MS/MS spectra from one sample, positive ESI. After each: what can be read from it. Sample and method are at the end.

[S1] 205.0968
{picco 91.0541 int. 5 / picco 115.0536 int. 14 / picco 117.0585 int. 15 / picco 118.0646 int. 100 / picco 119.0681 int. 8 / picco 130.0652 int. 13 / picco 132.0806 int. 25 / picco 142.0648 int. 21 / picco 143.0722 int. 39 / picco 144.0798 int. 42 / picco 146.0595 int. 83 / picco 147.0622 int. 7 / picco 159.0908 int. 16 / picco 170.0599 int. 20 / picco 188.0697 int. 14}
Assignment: Putatively Tryptophan (C11H12N2O2, [M+H]+): NC(Cc1c[nH]c2ccccc12)C(=O)O. Retention time: 78 s.
Annotated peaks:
- 188.0697: C11H10NO2+ (NH3 lost)
- 170.0599: C11H8NO+ (H2O + NH3 lost)
- 159.0908: C10H11N2+ tryptophan immonium
- 146.0595: C9H8NO+ (C2H5NO lost)
- 144.0798: C10H10N+ (CH3NO2 lost)
- 142.0648: C10H8N+ (CH5NO2 lost)
- 132.0806: C9H10N+ (*Cc1c[nH]c2ccccc12)
- 130.0652: C9H8N+ indolylmethyl (quinolinium)
- 118.0646: C8H8N+ (*c1c[nH]c2ccccc12)
- 115.0536: C9H7+ (C2H6N2O2 lost)
- 91.0541: C7H7+

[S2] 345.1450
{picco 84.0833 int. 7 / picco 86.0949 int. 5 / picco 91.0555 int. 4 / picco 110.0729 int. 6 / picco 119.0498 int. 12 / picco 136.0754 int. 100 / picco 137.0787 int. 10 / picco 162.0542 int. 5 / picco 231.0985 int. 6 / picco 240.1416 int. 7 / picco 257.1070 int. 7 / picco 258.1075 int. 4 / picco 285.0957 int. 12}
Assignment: [M+H]+ of C18H20N2O5. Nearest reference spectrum Tyr-Tyr, NC(Cc1ccc(O)cc1)C(=O)NC(Cc1ccc(O)cc1)C(=O)O; the fit is partial, so an isomer is as likely. Retention time: 98 s.
Annotated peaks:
- 162.0542: C9H8NO2+
- 136.0754: C8H10NO+
- 119.0498: C8H7O+
- 91.0555: C7H7+
- 86.0949: C5H12N+

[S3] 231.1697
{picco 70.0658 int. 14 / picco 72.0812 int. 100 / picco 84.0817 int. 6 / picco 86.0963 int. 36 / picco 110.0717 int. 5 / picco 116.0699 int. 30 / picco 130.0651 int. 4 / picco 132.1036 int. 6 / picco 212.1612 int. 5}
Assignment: C11H23N2O3+; most likely C11H22N2O3 as [M+H]+. No structure assigned. Estimated probability 0.98. Retention time: 99 s.
Annotated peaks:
- 116.0699: C5H10NO2+
- 86.0963: C5H12N+
- 84.0817: C5H10N+
- 72.0812: C4H10N+
- 70.0658: C4H8N+

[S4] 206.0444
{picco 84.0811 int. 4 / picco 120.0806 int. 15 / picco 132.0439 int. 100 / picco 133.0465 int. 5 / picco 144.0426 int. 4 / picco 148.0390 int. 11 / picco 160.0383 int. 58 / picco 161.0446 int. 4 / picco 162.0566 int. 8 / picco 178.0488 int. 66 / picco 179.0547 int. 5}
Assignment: [M+H]+, C10H7NO4, O=C(O)c1cc(=O)c2cccc(O)c2[nH]1, xanthurenic acid [level 2]. Retention time: 99 s.
Annotated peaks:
- 178.0488: C9H8NO3+ (CO lost)
- 160.0383: C9H6NO2+ (CH2O2 lost)
- 132.0439: C8H6NO+ (C2H2O3 lost)

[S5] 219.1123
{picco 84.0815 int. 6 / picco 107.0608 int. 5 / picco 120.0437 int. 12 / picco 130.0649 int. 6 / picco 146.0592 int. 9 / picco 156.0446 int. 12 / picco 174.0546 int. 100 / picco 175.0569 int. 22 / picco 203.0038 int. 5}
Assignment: C12H15N2O2+; most likely C12H14N2O2 as [M+H]+. No structure assigned. Estimated probability 0.95. Retention time: 99 s.
Chance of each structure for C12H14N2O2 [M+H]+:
- 3-[(dimethylamino)methyl]-4-hydroxy-1H-quinolin-2-one, CN(C)Cc1c(O)c2ccccc2[nH]c1=O 0.46
- not listed 0.54
Annotated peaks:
- 174.0546: C10H8NO2+ (C2H7N lost)
- 156.0446: C10H6NO+ (C2H9NO lost)
- 146.0592: C9H8NO+ (C3H7NO lost)
- 130.0649: C9H8N+ (C3H7NO2 lost)
- 120.0437: C7H6NO+ (C5H9NO lost)
- 107.0608: C6H7N2+
- 84.0815: C5H10N+

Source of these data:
Sample origin: Mus musculus
Acquired on: maXis
Preparation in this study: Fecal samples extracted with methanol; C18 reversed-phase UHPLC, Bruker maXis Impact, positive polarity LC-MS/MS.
Extract: methanol
Material: feces
Method: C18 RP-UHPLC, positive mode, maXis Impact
Data set: SEED Mouse Fecal
